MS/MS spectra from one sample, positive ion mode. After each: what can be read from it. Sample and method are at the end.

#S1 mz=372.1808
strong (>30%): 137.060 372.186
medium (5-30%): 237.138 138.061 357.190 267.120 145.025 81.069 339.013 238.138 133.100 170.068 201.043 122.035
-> Composition C21H26NO5+; not identified further. Observed at 4.1 min.

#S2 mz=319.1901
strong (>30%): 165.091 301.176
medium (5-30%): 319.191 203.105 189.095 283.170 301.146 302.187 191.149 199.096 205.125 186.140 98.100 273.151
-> Peaks explained: 283.170 C19H23O2+, 203.105 C13H15O2+, 199.096 C10H15O4+, 165.091 C10H13O2+. Composition C19H27O4+; not identified further. Observed at 4.7 min.

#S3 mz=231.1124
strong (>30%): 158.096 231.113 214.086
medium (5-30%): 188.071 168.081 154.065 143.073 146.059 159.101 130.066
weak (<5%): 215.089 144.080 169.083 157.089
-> C13H14N2O2, seen as [M+H]+. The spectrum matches Tetrahydroharman-3-carboxylic acid, CC1NC(C(=O)O)Cc2c1[nH]c1ccccc21 (MSI level 2). Observed at 2.3 min.

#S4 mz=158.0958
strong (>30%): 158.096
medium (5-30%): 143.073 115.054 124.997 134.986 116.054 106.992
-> Composition C11H12N+; not identified further. May be an in-source fragment. Observed at 2.3 min.

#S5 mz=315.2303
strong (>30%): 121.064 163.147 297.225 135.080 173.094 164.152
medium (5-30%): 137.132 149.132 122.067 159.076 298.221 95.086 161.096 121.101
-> Main product ions: 163.147 C12H19+, 121.064 C8H9O+. Ion C21H31O2+, likely [M+H]+ of C21H30O2; structure open. Observed at 4.9 min.
Ranked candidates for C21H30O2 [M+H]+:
  0.11 CC(O)C1CCC2C3CCC4=CC(=O)C=CC4(C)C3CCC12C (in silico)
  0.06 CCC1(O)CCC2C3CCC4=CC(=O)C=CC4(C)C3CCC21C
  0.83 other

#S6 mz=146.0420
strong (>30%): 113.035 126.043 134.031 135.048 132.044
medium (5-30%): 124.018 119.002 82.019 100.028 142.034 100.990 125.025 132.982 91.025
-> No confident match or formula. Observed at 2.0 min.

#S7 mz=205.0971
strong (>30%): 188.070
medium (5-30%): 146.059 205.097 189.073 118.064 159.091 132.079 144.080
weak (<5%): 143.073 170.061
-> Neutral formula C11H12N2O2 ([M+H]+); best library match Tryptophan, SMILES NC(Cc1c[nH]c2ccccc12)C(=O)O. Alternative with the same formula: O=C(O)CNCc1c[nH]c2ccccc12. Observed at 1.8 min.

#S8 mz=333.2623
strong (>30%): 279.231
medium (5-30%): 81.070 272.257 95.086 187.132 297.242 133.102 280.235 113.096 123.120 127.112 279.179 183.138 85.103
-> Ion C18H37O5+, likely [M+H]+ of C18H36O5; structure open. Class: Fatty Acyls. Observed at 4.8 min.
Ranked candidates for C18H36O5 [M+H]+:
  0.09 10,11,12-trihydroxyoctadecanoic acid, CCCCCCC(O)C(O)C(O)CCCCCCCCC(=O)O
  0.04 9,11,12-trihydroxyoctadecanoic acid, CCCCCCC(O)C(O)CC(O)CCCCCCCC(=O)O
  0.04 9,10,12-trihydroxyoctadecanoic acid, CCCCCCC(O)CC(O)C(O)CCCCCCCC(=O)O
  0.03 Isophloionolic acid, O=C(O)CCCCCCCC(O)C(O)CCCCCCCCO
  0.80 other

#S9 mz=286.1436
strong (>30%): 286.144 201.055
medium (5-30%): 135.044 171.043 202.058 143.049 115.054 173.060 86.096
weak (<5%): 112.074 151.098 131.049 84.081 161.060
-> Piperine, C17H19NO3, [M+H]+, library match (level 2). SMILES O=C(C=CC=Cc1ccc2c(c1)OCO2)N1CCCCC1. Observed at 5.0 min.

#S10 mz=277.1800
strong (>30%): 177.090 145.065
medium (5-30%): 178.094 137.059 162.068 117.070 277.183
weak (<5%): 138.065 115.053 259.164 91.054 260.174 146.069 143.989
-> Composition C17H25O3+; not identified further. Class: Phenols. Observed at 4.7 min.

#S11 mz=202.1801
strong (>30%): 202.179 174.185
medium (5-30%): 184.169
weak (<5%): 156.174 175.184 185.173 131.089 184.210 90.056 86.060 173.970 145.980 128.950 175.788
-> Fragments: 184.169 C11H22NO+, 174.185 C10H24NO+, 156.174 C10H22N+. Ion C11H24NO2+, likely [M+H]+ of C11H23NO2; structure open. Observed at 4.4 min.
Ranked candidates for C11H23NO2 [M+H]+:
  0.18 CCCCCCCCN(C=O)CCO (in silico)
  0.82 other

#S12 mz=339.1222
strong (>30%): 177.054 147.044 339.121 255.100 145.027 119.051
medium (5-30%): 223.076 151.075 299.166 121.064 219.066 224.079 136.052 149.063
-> Assigned ions: 255.100 C16H15O3+, 177.054 C10H9O3+, 151.075 C9H11O2+, 147.044 C9H7O2+, 145.027 C9H5O2+, 121.064 C8H9O+. Tentative: Demethoxycurcumin (C20H18O5, [M+H]+), COc1cc(C=CC(=O)CC(=O)C=Cc2ccc(O)cc2)ccc1O, or a close isomer. Observed at 5.0 min.

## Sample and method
Sample origin: Homo sapiens
Acquired on: maXis
Preparation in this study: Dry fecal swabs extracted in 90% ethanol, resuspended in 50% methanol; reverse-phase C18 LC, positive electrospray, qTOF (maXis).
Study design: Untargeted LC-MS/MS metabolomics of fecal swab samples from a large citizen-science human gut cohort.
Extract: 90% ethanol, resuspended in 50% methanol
Clinical group: unhealthy (not otherwise specified)
Material: feces
Project: AmericanGut3K dataset
